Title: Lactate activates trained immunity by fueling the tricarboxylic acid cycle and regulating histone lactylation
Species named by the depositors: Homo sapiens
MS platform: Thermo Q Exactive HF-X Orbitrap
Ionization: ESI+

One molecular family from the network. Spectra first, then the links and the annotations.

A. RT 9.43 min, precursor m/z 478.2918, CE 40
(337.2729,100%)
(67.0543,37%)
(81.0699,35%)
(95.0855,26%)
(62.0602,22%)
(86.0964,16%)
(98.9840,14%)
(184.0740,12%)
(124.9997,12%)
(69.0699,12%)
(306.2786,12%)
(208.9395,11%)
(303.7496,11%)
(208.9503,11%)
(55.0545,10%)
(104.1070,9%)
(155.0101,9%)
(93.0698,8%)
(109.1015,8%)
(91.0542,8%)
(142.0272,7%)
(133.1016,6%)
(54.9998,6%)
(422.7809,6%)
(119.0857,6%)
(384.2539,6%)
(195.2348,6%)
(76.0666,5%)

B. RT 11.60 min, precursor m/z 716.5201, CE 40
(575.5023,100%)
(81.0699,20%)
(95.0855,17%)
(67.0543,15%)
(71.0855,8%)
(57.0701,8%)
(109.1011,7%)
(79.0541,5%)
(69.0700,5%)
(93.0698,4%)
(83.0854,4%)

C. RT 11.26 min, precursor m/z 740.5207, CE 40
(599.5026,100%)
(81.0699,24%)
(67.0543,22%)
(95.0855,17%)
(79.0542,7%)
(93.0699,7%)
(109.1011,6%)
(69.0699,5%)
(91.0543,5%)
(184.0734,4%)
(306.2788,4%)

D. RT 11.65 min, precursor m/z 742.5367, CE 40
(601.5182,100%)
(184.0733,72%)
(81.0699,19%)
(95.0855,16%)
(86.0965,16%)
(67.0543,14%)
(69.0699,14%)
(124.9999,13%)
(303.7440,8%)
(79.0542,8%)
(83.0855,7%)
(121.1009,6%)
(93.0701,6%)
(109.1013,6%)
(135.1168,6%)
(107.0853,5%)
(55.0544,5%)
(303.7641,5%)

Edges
C - B: 24.0006 (+C2)
D - C: 2.0160 (+H2)
C - A: 262.2289 (+C18H30O)

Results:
C: PE 36:4, C41H74NO8P, [M+H]+; phosphatidylethanolamine by its class-specific fragments.
B: phosphatidylethanolamine; PE 34:2; C39H74NO8P; [M+H]+. Sum composition; the individual chains are not resolved.
D: Fragment formulas: 601.5182 C39H69O4+, 95.0855 C7H11+, 81.0699 C6H9+. Ion formula C41H77NO8P+; adduct and structure open. Class: Glycerophospholipids. Confidence 1.00.
A: Ion formula C23H45NO7P+; adduct and structure open. Class: Glycerophospholipids.
